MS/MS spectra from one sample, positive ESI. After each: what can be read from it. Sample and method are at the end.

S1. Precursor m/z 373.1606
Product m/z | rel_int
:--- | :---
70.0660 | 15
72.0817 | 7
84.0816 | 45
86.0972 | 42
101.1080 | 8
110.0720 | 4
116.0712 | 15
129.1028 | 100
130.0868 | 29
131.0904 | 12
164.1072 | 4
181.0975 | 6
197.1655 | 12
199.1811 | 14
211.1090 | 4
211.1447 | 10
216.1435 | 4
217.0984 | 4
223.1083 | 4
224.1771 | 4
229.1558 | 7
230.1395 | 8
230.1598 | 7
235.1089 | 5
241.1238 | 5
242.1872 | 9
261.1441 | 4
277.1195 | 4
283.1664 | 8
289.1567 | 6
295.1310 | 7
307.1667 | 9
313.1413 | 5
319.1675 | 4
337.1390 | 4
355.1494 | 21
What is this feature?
Tentative composition C16H25N2O8+. RT = 6.6 min.
Fragment ions: 313.1413 C14H21N2O6+ loss of C2H4O2; 295.1310 C14H19N2O5+ loss of C2H6O3; 283.1664 C14H23N2O4+ loss of C2H2O4; 235.1089 C12H15N2O3+; 230.1395 C11H20NO4+; 229.1558 C11H21N2O3+; 223.1083 C11H15N2O3+; 211.1447 C11H19N2O2+; 197.1655 C11H21N2O+; 181.0975 C9H13N2O2+; 130.0868 C6H12NO2+; 129.1028 C6H13N2O+; 116.0712 C5H10NO2+; 101.1080 C5H13N2+; 86.0972 C5H12N+; 84.0816 C5H10N+; 72.0817 C4H10N+; 70.0660 C4H8N+

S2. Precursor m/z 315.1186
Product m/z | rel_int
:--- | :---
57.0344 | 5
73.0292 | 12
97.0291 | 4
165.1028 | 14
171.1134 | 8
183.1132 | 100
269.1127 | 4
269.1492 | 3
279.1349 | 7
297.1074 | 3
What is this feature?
C13H19N2O7+; most likely C13H18N2O7 as [M+H]+. No structure assigned. RT = 6.6 min.
Fragment ions: 183.1132 C9H15N2O2+; 171.1134 C8H15N2O2+; 165.1028 C9H13N2O+; 97.0291 C5H5O2+; 73.0292 C3H5O2+; 57.0344 C3H5O+
Candidates for C13H18N2O7 [M+H]+, with the chance of each: 2-(4-ethoxy-2-nitroanilino)oxane-3,4,5-triol, CCOc1ccc(NC2OCC(O)C(O)C2O)c([N+](=O)[O-])c1, p=0.28; something else, p=0.72

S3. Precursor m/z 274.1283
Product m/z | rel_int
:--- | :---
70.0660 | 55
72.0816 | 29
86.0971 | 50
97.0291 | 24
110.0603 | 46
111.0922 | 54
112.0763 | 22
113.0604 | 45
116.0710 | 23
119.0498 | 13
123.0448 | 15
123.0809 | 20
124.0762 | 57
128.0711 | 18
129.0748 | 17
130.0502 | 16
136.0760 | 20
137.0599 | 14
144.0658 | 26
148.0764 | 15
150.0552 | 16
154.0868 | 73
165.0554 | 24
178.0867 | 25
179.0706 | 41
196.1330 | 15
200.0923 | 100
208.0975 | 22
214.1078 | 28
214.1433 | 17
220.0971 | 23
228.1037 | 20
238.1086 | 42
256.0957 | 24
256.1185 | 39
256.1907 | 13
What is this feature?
Composition C12H20NO6+; not identified further. RT = 6.5 min.
Fragment ions: 256.1185 C12H18NO5+ loss of H2O; 256.0957 C12H16O6+•; 238.1086 C12H16NO4+ loss of 2 H2O; 220.0971 C12H14NO3+ loss of 3 H2O; 214.1078 C10H16NO4+ loss of C2H4O2; 208.0975 C11H14NO3+ loss of CH6O3; 200.0923 C9H14NO4+ loss of C3H6O2; 179.0706 C10H11O3+ loss of C2H9NO3; 178.0867 C10H12NO2+ loss of C2H8O4; 165.0554 C9H9O3+; 154.0868 C8H12NO2+; 150.0552 C8H8NO2+; 148.0764 C9H10NO+; 144.0658 C6H10NO3+; 137.0599 C8H9O2+; 136.0760 C8H10NO+; 130.0502 C5H8NO3+; 128.0711 C6H10NO2+; 124.0762 C7H10NO+; 123.0809 C8H11O+; 123.0448 C7H7O2+; 119.0498 C8H7O+; 116.0710 C5H10NO2+; 113.0604 C6H9O2+; 112.0763 C6H10NO+; 110.0603 C6H8NO+; 97.0291 C5H5O2+; 86.0971 C5H12N+; 72.0816 C4H10N+; 70.0660 C4H8N+

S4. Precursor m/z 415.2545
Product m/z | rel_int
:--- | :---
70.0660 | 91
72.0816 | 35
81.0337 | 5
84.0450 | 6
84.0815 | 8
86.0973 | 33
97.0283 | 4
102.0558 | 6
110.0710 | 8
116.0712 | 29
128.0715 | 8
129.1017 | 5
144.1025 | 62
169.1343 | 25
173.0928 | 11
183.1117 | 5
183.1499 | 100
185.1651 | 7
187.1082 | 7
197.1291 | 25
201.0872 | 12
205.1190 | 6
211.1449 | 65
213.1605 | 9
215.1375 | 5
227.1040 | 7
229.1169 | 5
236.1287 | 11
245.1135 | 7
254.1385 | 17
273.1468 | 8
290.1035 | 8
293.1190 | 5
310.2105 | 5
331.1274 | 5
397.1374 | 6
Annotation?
C19H35N4O6+; most likely C19H34N4O6 as [M+H]+. No structure assigned. Class: Polypeptides. RT = 6.5 min.
Fragment ions: 254.1385 C11H18N4O3+•; 245.1135 C10H17N2O5+; 236.1287 C13H18NO3+; 227.1040 C10H15N2O4+; 213.1605 C11H21N2O2+; 211.1449 C11H19N2O2+; 205.1190 C8H17N2O4+; 201.0872 C8H13N2O4+; 197.1291 C10H17N2O2+; 187.1082 C8H15N2O3+; 185.1651 C10H21N2O+; 183.1499 C10H19N2O+; 173.0928 C7H13N2O3+; 169.1343 C9H17N2O+; 144.1025 C7H14NO2+; 128.0715 C6H10NO2+; 116.0712 C5H10NO2+; 110.0710 C5H8N3+; 102.0558 C4H8NO2+; 97.0283 C5H5O2+; 86.0973 C5H12N+; 84.0815 C5H10N+; 84.0450 C4H6NO+; 81.0337 C5H5O+; 72.0816 C4H10N+; 70.0660 C4H8N+

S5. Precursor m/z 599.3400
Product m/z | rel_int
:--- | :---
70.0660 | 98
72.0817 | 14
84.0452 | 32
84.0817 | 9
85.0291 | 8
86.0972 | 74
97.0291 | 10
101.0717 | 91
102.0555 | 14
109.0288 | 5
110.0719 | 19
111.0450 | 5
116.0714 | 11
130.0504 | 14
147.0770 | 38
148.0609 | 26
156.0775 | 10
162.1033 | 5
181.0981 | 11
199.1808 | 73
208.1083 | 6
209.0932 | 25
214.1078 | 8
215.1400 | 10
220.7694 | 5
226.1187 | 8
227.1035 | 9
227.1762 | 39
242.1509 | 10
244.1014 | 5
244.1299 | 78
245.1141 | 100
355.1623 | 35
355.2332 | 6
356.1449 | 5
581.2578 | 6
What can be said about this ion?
C27H47N6O9+; most likely C27H46N6O9 as [M+H]+. No structure assigned. RT = 6.6 min.
Fragment ions: 355.1623 C15H23N4O6+; 245.1141 C10H17N2O5+; 244.1299 C10H18N3O4+; 242.1509 C11H20N3O3+; 227.1762 C12H23N2O2+; 227.1035 C10H15N2O4+; 215.1400 C10H19N2O3+; 214.1078 C10H16NO4+; 209.0932 C10H13N2O3+; 208.1083 C10H14N3O2+; 199.1808 C11H23N2O+; 181.0981 C9H13N2O2+; 162.1033 C9H12N3+; 156.0775 C6H10N3O2+; 148.0609 C5H10NO4+; 147.0770 C5H11N2O3+; 130.0504 C5H8NO3+; 116.0714 C5H10NO2+; 111.0450 C6H7O2+; 110.0719 C5H8N3+; 109.0288 C6H5O2+; 102.0555 C4H8NO2+; 101.0717 C4H9N2O+; 97.0291 C5H5O2+; 86.0972 C5H12N+; 85.0291 C4H5O2+; 84.0817 C5H10N+; 84.0452 C4H6NO+; 72.0817 C4H10N+; 70.0660 C4H8N+

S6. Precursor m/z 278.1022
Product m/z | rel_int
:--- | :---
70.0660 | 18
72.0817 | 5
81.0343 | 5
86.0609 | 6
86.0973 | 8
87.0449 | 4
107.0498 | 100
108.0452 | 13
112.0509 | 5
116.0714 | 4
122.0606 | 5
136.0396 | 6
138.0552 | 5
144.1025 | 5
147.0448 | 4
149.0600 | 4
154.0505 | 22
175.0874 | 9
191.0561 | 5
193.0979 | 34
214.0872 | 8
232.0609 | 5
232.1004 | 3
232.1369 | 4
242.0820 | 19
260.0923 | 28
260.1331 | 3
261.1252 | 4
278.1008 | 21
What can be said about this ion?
Composition C14H16NO5+; not identified further. RT = 6.6 min.
Fragment ions: 278.1008 precursor; 260.0923 C14H14NO4+ loss of H2O; 242.0820 C14H12NO3+ loss of 2 H2O; 232.0609 C12H10NO4+ loss of C2H6O; 214.0872 C13H12NO2+ loss of CH2O2 + H2O; 154.0505 C7H8NO3+; 138.0552 C7H8NO2+; 136.0396 C7H6NO2+; 122.0606 C7H8NO+; 116.0714 C5H10NO2+; 108.0452 C6H6NO+; 107.0498 C7H7O+; 87.0449 C4H7O2+; 86.0609 C4H8NO+; 81.0343 C5H5O+; 72.0817 C4H10N+; 70.0660 C4H8N+

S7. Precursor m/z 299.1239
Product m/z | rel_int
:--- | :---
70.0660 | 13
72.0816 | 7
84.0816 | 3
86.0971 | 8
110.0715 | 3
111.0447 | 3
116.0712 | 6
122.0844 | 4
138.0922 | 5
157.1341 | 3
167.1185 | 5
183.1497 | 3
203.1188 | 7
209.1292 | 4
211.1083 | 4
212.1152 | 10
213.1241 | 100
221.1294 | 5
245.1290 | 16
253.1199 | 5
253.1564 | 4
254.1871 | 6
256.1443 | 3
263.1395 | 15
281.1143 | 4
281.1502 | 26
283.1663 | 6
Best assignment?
Composition C13H19N2O6+; not identified further. This ion alone may not settle the call. RT = 6.6 min.
Fragment ions: 253.1199 C12H17N2O4+ loss of CH2O2; 221.1294 C12H17N2O2+ loss of CH2O4; 213.1241 C10H17N2O3+ loss of C3H2O3; 203.1188 C12H15N2O+ loss of CH4O5; 167.1185 C9H15N2O+; 138.0922 C8H12NO+; 116.0712 C5H10NO2+; 86.0971 C5H12N+; 72.0816 C4H10N+; 70.0660 C4H8N+

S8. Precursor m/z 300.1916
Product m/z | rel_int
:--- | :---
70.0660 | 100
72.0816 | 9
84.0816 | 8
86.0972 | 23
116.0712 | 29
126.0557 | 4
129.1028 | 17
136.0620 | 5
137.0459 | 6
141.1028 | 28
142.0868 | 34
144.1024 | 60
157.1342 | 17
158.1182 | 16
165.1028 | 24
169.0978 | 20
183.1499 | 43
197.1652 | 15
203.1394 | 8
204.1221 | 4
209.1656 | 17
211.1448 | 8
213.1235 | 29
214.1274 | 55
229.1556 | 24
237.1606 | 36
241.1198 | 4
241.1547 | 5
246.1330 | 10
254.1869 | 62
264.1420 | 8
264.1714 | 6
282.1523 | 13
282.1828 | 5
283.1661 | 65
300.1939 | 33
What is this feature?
C14H26N3O4+; most likely C14H25N3O4 as [M+H]+. No structure assigned. RT = 6.6 min.
Fragment ions: 300.1939 precursor; 283.1661 C14H23N2O4+ loss of NH3; 282.1828 C14H24N3O3+ loss of H2O; 264.1714 C14H22N3O2+ loss of 2 H2O; 254.1869 C13H24N3O2+ loss of CH2O2; 241.1198 C11H17N2O4+ loss of C3H9N; 237.1606 C13H21N2O2+ loss of CH5NO2; 229.1556 C11H21N2O3+ loss of C3H5NO; 213.1235 C10H17N2O3+ loss of C4H9NO; 211.1448 C11H19N2O2+ loss of C3H7NO2; 209.1656 C12H21N2O+ loss of C2H5NO3; 203.1394 C9H19N2O3+ loss of C5H7NO; 197.1652 C11H21N2O+; 183.1499 C10H19N2O+; 169.0978 C8H13N2O2+; 165.1028 C9H13N2O+; 158.1182 C8H16NO2+; 157.1342 C8H17N2O+; 144.1024 C7H14NO2+; 142.0868 C7H12NO2+; 141.1028 C7H13N2O+; 136.0620 C4H10NO4+; 129.1028 C6H13N2O+; 126.0557 C6H8NO2+; 116.0712 C5H10NO2+; 86.0972 C5H12N+; 84.0816 C5H10N+; 72.0816 C4H10N+; 70.0660 C4H8N+

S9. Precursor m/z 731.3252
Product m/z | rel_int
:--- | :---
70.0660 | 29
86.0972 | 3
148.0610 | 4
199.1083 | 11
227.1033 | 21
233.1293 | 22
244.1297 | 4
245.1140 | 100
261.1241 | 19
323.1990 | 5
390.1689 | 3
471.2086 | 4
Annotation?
C34H47N6O12+; most likely C34H46N6O12 as [M+H]+. No structure assigned. Class: Polypeptides. RT = 6.6 min.
Fragment ions: 261.1241 C14H17N2O3+; 245.1140 C10H17N2O5+; 233.1293 C13H17N2O2+; 227.1033 C10H15N2O4+; 199.1083 C9H15N2O3+; 70.0660 C4H8N+

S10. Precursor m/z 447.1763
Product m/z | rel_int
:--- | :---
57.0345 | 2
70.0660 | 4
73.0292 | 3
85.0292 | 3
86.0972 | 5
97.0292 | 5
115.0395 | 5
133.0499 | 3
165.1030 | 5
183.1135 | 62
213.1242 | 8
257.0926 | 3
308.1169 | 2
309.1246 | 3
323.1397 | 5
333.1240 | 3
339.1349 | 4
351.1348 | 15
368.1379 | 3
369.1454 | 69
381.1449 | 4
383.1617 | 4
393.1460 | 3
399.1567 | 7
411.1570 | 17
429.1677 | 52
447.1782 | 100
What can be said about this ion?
Tentative composition C22H27N2O8+. RT = 6.6 min.
Fragment ions: 447.1782 precursor; 429.1677 C22H25N2O7+ loss of H2O; 411.1570 C22H23N2O6+ loss of 2 H2O; 399.1567 C21H23N2O6+ loss of CH4O2; 393.1460 C22H21N2O5+ loss of 3 H2O; 383.1617 C21H23N2O5+ loss of CH2O2 + H2O; 381.1449 C21H21N2O5+ loss of CH6O3; 369.1454 C20H21N2O5+ loss of C2H6O3; 351.1348 C20H19N2O4+ loss of C2H8O4; 339.1349 C19H19N2O4+; 323.1397 C19H19N2O3+; 309.1246 C18H17N2O3+; 257.0926 C14H13N2O3+; 213.1242 C10H17N2O3+; 183.1135 C9H15N2O2+; 165.1030 C9H13N2O+; 133.0499 C5H9O4+; 115.0395 C5H7O3+; 97.0292 C5H5O2+; 86.0972 C5H12N+; 85.0292 C4H5O2+; 73.0292 C3H5O2+; 70.0660 C4H8N+

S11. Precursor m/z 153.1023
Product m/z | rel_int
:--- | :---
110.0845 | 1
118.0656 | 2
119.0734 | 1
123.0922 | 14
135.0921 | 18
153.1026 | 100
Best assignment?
Composition C8H13N2O+; not identified further. RT = 6.6 min.
Fragment ions: 153.1026 precursor; 135.0921 C8H11N2+ loss of H2O; 123.0922 C7H11N2+ loss of CH2O; 118.0656 C8H8N+ loss of H2O + NH3

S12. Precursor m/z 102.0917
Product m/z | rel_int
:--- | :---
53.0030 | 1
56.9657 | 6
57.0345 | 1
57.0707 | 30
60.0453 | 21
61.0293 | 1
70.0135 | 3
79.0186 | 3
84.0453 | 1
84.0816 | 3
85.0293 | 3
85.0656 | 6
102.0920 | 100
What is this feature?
Composition C5H12NO+; not identified further. RT = 6.6 min.
Fragment ions: 102.0920 precursor; 85.0656 C5H9O+ loss of NH3; 84.0816 C5H10N+ loss of H2O; 60.0453 C2H6NO+ loss of C3H6; 57.0707 C4H9+ loss of CH3NO

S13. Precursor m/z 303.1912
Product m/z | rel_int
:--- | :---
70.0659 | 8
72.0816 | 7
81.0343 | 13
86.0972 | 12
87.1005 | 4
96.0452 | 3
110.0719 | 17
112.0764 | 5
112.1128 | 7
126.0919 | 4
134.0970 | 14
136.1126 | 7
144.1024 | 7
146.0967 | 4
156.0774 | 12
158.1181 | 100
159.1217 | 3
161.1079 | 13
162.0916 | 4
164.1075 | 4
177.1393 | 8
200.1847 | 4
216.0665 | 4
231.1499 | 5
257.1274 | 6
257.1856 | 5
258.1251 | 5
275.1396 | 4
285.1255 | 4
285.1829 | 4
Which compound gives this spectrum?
C14H27N2O5+; most likely C14H26N2O5 as [M+H]+. No structure assigned. Class: Carboxylic acids and derivatives. RT = 6.6 min.
Fragment ions: 285.1829 C14H25N2O4+ loss of H2O; 231.1499 C14H19N2O+ loss of H8O4; 177.1393 C11H17N2+; 164.1075 C10H14NO+; 161.1079 C10H13N2+; 158.1181 C8H16NO2+; 144.1024 C7H14NO2+; 136.1126 C9H14N+; 134.0970 C9H12N+; 126.0919 C7H12NO+; 112.1128 C7H14N+; 86.0972 C5H12N+; 81.0343 C5H5O+; 72.0816 C4H10N+; 70.0659 C4H8N+

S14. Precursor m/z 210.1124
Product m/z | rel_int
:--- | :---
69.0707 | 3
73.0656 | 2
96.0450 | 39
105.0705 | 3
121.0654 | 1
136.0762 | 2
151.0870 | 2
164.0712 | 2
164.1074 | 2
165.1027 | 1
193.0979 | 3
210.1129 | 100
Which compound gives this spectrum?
Tentative composition C11H16NO3+. RT = 6.6 min.
Fragment ions: 210.1129 precursor; 164.1074 C10H14NO+ loss of CH2O2; 164.0712 C9H10NO2+ loss of C2H6O; 136.0762 C8H10NO+ loss of C3H6O2; 105.0705 C8H9+; 96.0450 C5H6NO+; 69.0707 C5H9+

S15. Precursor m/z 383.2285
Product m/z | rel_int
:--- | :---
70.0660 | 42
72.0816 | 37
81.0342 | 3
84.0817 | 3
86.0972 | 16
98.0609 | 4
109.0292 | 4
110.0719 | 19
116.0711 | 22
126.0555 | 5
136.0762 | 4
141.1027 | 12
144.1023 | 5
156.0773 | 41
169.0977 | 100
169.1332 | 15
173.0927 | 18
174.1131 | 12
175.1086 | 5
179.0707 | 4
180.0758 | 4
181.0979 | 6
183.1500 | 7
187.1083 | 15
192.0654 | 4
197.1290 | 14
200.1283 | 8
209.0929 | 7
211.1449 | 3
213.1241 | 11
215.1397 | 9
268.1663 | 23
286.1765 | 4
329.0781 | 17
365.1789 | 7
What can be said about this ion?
C18H31N4O5+; most likely C18H30N4O5 as [M+H]+. No structure assigned. RT = 6.6 min.
Fragment ions: 268.1663 C13H22N3O3+; 215.1397 C10H19N2O3+; 213.1241 C10H17N2O3+; 209.0929 C10H13N2O3+; 200.1283 C10H18NO3+; 197.1290 C10H17N2O2+; 187.1083 C8H15N2O3+; 183.1500 C10H19N2O+; 181.0979 C9H13N2O2+; 179.0707 C10H11O3+; 175.1086 C7H15N2O3+; 174.1131 C8H16NO3+; 173.0927 C7H13N2O3+; 169.0977 C8H13N2O2+; 156.0773 C6H10N3O2+; 144.1023 C7H14NO2+; 141.1027 C7H13N2O+; 126.0555 C6H8NO2+; 116.0711 C5H10NO2+; 110.0719 C5H8N3+; 109.0292 C6H5O2+; 98.0609 C5H8NO+; 86.0972 C5H12N+; 72.0816 C4H10N+; 70.0660 C4H8N+

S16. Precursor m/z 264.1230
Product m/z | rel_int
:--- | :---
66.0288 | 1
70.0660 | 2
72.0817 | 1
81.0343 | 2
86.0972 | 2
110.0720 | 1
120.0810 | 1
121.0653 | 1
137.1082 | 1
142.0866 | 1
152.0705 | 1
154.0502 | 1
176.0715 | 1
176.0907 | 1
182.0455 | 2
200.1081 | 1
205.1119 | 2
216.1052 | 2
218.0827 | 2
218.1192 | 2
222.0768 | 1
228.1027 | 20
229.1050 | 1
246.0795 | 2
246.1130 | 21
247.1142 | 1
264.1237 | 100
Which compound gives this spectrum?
Composition C14H18NO4+; not identified further. RT = 6.6 min.
Fragment ions: 264.1237 precursor; 246.1130 C14H16NO3+ loss of H2O; 228.1027 C14H14NO2+ loss of 2 H2O; 222.0768 C11H12NO4+ loss of C3H6; 218.1192 C13H16NO2+ loss of CH2O2; 218.0827 C12H12NO3+ loss of C2H6O; 182.0455 C8H8NO4+ loss of C6H10; 176.0715 C10H10NO2+ loss of C4H8O2; 152.0705 C8H10NO2+; 121.0653 C8H9O+; 86.0972 C5H12N+; 81.0343 C5H5O+; 70.0660 C4H8N+

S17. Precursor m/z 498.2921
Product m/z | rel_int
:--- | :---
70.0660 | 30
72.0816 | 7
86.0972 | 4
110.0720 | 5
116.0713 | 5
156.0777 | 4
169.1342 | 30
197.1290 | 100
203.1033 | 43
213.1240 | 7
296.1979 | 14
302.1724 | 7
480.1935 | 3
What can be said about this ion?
C23H40N5O7+; most likely C23H39N5O7 as [M+H]+. No structure assigned. Class: Polypeptides. RT = 6.6 min.
Fragment ions: 302.1724 C13H24N3O5+; 296.1979 C15H26N3O3+; 213.1240 C10H17N2O3+; 203.1033 C8H15N2O4+; 197.1290 C10H17N2O2+; 169.1342 C9H17N2O+; 156.0777 C6H10N3O2+; 116.0713 C5H10NO2+; 110.0720 C5H8N3+; 86.0972 C5H12N+; 72.0816 C4H10N+; 70.0660 C4H8N+

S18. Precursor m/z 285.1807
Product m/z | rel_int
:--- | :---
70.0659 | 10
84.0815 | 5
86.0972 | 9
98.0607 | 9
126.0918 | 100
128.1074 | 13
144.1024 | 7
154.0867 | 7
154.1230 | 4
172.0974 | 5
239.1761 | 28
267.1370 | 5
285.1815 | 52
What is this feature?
C14H25N2O4+; most likely C14H24N2O4 as [M+H]+. No structure assigned. Class: Carboxylic acids and derivatives. RT = 6.6 min.
Fragment ions: 285.1815 precursor; 239.1761 C13H23N2O2+ loss of CH2O2; 172.0974 C8H14NO3+; 154.1230 C9H16NO+; 154.0867 C8H12NO2+; 144.1024 C7H14NO2+; 128.1074 C7H14NO+; 126.0918 C7H12NO+; 98.0607 C5H8NO+; 86.0972 C5H12N+; 84.0815 C5H10N+; 70.0659 C4H8N+

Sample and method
Source given for the study: cereal vinegar sediment (food)
Mass spectrometer: Q Exactive HF-X
Material: cereal vinegar sediment
Method: positive mode, HSS T3, Q Exactive HF-X
Extract: 80% methanol
Study: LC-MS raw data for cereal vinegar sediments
